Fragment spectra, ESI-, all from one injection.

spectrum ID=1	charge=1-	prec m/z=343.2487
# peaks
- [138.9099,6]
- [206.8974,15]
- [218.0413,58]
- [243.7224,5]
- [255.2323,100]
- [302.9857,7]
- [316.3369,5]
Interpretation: Ion formula C19H35O5-; adduct and structure open. Retention 587 s. Energy setting: 40.
Peak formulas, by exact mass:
255.2323 = C16H31O2- (C3H4O3 lost)

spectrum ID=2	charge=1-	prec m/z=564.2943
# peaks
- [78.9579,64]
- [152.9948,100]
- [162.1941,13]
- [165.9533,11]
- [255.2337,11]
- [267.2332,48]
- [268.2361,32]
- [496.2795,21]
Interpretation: Ion formula C26H47NO10P-; adduct and structure open. Class: Glycerophospholipids. Retention 588 s. Energy setting: 40.
Peak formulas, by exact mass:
78.9579 = O3P-
152.9948 = C3H6O5P-
165.9533 = C2HNO6P-

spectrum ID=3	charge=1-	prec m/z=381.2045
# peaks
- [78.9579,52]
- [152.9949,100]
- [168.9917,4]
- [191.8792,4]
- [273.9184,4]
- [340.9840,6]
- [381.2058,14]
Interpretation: [M-H]- of LPA 14:0, C17H35O7P. Retention 591 s. Energy setting: 40.
Peak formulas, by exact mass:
78.9579 = O3P-
152.9949 = C3H6O5P-
381.2058 = precursor

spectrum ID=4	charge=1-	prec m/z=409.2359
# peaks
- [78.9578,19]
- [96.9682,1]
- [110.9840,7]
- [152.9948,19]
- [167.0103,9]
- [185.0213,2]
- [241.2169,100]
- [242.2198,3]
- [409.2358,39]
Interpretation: Ion formula probably C19H38O7P-. Retention 593 s. Energy setting: 40.
Peak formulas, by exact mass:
78.9578 = O3P-
110.9840 = CH4O4P-
152.9948 = C3H6O5P-
167.0103 = C4H8O5P-
241.2169 = C15H29O2- (C4H9O5P lost)
409.2358 = precursor

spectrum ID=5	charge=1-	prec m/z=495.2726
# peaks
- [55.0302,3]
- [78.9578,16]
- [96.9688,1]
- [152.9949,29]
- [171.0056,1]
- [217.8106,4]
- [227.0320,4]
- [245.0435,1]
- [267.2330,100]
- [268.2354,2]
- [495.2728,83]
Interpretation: [M-H]- of LPG 17:1, C23H45O9P (rule-based lipid annotation). Retention 595 s. Energy setting: 40.
Peak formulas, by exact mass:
78.9578 = O3P-
152.9949 = C3H6O5P-
495.2728 = precursor

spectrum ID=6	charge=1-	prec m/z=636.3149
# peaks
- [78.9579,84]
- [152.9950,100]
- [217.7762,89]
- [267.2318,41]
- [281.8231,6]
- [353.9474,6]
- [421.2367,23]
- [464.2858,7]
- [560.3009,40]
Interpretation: Ion formula C29H51NO12P-; adduct and structure open. Retention 596 s. Energy setting: 40.
Peak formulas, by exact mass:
78.9579 = O3P-
152.9950 = C3H6O5P-
267.2318 = C17H31O2-
421.2367 = C27H33O4-
464.2858 = C22H42NO9- (C7H9O3P lost)

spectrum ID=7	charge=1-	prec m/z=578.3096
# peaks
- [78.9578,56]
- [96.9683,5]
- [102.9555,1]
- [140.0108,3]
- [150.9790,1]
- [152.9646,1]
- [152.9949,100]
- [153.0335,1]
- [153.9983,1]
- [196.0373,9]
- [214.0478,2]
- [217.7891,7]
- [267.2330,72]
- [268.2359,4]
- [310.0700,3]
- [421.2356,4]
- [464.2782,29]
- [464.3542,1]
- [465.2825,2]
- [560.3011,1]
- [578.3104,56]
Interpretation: [M-H]- of PS 21:1, C27H50NO10P. Retention 597 s. Energy setting: 40.
Peak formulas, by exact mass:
78.9578 = O3P-
96.9683 = H2O4P-
152.9949 = C3H6O5P-
196.0373 = C5H11NO5P-
578.3104 = precursor

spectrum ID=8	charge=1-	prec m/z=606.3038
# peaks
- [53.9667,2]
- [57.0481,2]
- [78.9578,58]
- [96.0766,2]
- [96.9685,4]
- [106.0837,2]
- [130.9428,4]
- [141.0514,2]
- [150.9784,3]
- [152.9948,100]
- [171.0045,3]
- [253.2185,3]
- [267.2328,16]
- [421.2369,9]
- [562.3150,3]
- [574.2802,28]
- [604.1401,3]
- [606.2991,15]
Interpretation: Ion formula C28H49NO11P-; adduct and structure open. Class: Glycerophospholipids. Retention 599 s. Energy setting: 40.
Peak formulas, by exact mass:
78.9578 = O3P-
96.9685 = H2O4P-
152.9948 = C3H6O5P-
267.2328 = C17H31O2-
421.2369 = C27H33O4- (CH16NO7P lost)
606.2991 = precursor

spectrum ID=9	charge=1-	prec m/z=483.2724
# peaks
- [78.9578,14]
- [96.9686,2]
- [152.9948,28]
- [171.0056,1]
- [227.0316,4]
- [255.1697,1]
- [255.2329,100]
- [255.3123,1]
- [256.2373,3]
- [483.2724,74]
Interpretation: Lipid: LPG 16:0 (C22H45O9P, [M-H]-). Retention 602 s. Energy setting: 40.
Peak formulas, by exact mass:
78.9578 = O3P-
152.9948 = C3H6O5P-
255.2329 = C16H31O2-
483.2724 = precursor

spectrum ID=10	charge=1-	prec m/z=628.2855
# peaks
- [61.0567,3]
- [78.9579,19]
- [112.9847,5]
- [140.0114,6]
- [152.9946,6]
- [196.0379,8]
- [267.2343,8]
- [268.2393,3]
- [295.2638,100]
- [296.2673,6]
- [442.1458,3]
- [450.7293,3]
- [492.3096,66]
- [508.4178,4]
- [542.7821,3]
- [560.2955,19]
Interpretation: Ion formula C28H48NNaO11P-; adduct and structure open. Another ion of the same compound would help confirm this. Retention 605 s. Energy setting: 40.
Peak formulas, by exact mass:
78.9579 = O3P-
112.9847 = C2H2NaO4-
295.2638 = C19H35O2-

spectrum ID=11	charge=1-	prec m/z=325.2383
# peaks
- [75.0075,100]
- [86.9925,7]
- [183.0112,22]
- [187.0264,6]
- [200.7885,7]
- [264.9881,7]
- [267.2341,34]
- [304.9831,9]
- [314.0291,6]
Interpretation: Ion formula C19H33O4-; adduct and structure open. Retention 612 s. Energy setting: 40.
Peak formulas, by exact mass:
75.0075 = C2H3O3-

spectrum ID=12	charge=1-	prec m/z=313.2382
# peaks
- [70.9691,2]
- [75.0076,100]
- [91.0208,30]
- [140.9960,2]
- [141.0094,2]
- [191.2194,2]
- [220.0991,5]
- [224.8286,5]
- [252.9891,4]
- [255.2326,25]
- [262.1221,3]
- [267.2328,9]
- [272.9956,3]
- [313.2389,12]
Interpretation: Ion formula C18H33O4-; adduct and structure open. Retention 618 s. Energy setting: 40.
Peak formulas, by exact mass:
75.0076 = C2H3O3-
255.2326 = C16H31O2- (C2H2O2 lost)
267.2328 = C17H31O2- (CH2O2 lost)
313.2389 = precursor

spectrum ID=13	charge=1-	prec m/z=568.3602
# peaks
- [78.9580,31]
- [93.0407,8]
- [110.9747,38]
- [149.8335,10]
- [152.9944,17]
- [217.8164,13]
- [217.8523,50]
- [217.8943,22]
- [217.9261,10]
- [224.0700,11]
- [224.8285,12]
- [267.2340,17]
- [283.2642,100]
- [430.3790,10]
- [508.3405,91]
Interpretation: [M+HCOO]- of LPC 18:0, C26H54NO7P (rule-based lipid annotation). Branching and the place of the chain on the backbone are not determined. Retention 619 s. Energy setting: 40.
Peak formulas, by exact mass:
78.9580 = O3P-
152.9944 = C3H6O5P-
224.0700 = C14H10NO2-
508.3405 = C25H51NO7P- (C2H4O2 lost)

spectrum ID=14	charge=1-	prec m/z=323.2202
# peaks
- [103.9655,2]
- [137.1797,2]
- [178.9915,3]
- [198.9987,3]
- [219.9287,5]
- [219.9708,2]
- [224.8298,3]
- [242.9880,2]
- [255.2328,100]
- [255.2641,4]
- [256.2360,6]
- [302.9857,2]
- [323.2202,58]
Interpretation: Ion formula C17H32NaO4-; adduct and structure open. Class: Fatty Acyls. Another ion of the same compound would help confirm this. Retention 622 s. Energy setting: 40.
Peak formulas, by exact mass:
255.2328 = C16H31O2- (CHNaO2 lost)
323.2202 = precursor

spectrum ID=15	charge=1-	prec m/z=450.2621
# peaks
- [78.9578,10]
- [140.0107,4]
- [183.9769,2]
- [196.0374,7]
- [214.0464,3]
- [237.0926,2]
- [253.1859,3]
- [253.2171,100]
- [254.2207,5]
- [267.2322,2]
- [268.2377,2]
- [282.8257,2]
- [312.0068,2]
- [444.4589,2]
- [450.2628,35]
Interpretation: Level 3: LPE 16:1 | C21H42NO7P | [M-H]-. The chain is known only by its carbons and double bonds. Retention 628 s. Energy setting: 40.
Peak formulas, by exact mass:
78.9578 = O3P-
196.0374 = C5H11NO5P-
253.2171 = C16H29O2- (C5H12NO5P lost)
450.2628 = precursor

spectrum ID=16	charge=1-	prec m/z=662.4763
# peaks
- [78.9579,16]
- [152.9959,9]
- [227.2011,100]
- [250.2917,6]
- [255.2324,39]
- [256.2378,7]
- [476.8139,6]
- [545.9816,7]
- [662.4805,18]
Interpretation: Likely formula C35H70NO8P ([M-H]-, ion C35H69NO8P-). Class: Glycerophospholipids. Retention 656 s. Energy setting: 40.
Peak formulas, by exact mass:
78.9579 = O3P-
227.2011 = C14H27O2-
255.2324 = C16H31O2-

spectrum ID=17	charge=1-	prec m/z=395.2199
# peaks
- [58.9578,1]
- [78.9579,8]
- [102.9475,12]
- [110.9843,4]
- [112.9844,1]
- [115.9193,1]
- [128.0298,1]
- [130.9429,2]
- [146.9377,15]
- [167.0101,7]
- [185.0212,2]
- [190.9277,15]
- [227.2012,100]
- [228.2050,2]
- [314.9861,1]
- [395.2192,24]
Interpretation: Ion formula C18H36O7P-; adduct and structure open. Another ion of the same compound would help confirm this. Retention 661 s. Energy setting: 40.
Peak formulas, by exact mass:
78.9579 = O3P-
110.9843 = CH4O4P-
167.0101 = C4H8O5P-
227.2012 = C14H27O2- (C4H9O5P lost)
395.2192 = precursor

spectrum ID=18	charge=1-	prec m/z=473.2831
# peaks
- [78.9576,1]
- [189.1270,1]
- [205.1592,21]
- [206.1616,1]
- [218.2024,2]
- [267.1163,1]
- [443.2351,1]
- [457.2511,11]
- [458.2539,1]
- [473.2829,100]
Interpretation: Likely formula C28H43O4P ([M-H]-, ion C28H42O4P-). Retention 662 s. Energy setting: 40.
Possible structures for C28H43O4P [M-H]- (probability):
bis(2,4-ditert-butylphenyl) hydrogen phosphate, CC(C)(C)c1ccc(OP(=O)(O)Oc2ccc(C(C)(C)C)cc2C(C)(C)C)c(C(C)(C)C)c1 (44%)
bis(3,5-ditert-butyl-4-hydroxyphenyl)phosphinic acid, CC(C)(C)c1cc(P(=O)(O)c2cc(C(C)(C)C)c(O)c(C(C)(C)C)c2)cc(C(C)(C)C)c1O (11%)
bis(3,5-ditert-butylphenyl) hydrogen phosphate, CC(C)(C)c1cc(OP(=O)(O)Oc2cc(C(C)(C)C)cc(C(C)(C)C)c2)cc(C(C)(C)C)c1 (4%)
not listed (41%)
Peak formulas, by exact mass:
205.1592 = C14H21O-
457.2511 = C27H38O4P- (CH4 lost)
473.2829 = precursor

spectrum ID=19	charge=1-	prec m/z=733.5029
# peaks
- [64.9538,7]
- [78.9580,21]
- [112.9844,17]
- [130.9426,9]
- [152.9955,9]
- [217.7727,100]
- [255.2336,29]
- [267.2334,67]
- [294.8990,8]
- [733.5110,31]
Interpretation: phosphatidylglycerol (or its isomer BMP); PG 16:0_17:1; C39H75O10P; [M-H]-. Retention 663 s. Energy setting: 40.
Peak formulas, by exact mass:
78.9580 = O3P-
152.9955 = C3H6O5P-

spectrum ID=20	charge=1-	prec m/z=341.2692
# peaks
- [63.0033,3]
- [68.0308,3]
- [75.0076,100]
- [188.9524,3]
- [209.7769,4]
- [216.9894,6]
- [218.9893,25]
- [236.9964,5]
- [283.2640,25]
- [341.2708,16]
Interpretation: Ion formula C20H37O4-; adduct and structure open. Retention 670 s. Energy setting: 40.
Peak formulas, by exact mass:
75.0076 = C2H3O3-
283.2640 = C18H35O2- (C2H2O2 lost)
341.2708 = precursor

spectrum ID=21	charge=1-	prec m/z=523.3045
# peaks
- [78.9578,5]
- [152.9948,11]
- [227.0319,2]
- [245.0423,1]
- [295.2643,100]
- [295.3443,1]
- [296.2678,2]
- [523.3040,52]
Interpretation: Fragments are those of a lysophosphatidylglycerol. Mass fits LPG 19:1, C25H49O9P, as [M-H]-. Retention 681 s. Energy setting: 40.
Peak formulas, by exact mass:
78.9578 = O3P-
152.9948 = C3H6O5P-
523.3040 = precursor

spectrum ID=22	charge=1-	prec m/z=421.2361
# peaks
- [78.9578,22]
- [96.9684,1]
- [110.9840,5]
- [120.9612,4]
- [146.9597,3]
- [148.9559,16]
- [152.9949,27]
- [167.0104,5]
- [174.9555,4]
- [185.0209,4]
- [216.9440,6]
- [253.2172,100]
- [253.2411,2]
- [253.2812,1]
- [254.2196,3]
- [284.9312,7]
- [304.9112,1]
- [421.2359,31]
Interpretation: Likely formula C20H39O7P ([M-H]-, ion C20H38O7P-). Retention 687 s. Energy setting: 40.
Possible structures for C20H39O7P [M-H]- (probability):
CCCCCCC=CCCCCCCCC(=O)OCC(O)COP(=O)(O)OC (in silico) (17%)
CCCCCCC=CCCCCCCCC(=O)OC(CO)COP(=O)(O)OC (in silico) (4%)
not listed (79%)
Peak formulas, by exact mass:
78.9578 = O3P-
110.9840 = CH4O4P-
152.9949 = C3H6O5P-
167.0104 = C4H8O5P-
253.2172 = C16H29O2- (C4H9O5P lost)
421.2359 = precursor

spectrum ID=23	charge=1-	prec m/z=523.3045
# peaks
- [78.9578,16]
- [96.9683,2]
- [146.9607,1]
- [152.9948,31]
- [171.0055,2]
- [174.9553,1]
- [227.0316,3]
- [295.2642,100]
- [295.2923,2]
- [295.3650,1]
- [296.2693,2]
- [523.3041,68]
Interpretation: Lipid: LPG 19:1 (C25H49O9P, [M-H]-). Retention 713 s. Energy setting: 40.
Peak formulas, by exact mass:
78.9578 = O3P-
152.9948 = C3H6O5P-
523.3041 = precursor

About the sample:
Source: Edwardsiella tarda
Instrument: Agilent 6470A
Strain: ATCC 15947
Time: 5 h
Treatment: exogenous L-arginine
Medium: M9 minimal medium
Material: Bacterial cells
Sample: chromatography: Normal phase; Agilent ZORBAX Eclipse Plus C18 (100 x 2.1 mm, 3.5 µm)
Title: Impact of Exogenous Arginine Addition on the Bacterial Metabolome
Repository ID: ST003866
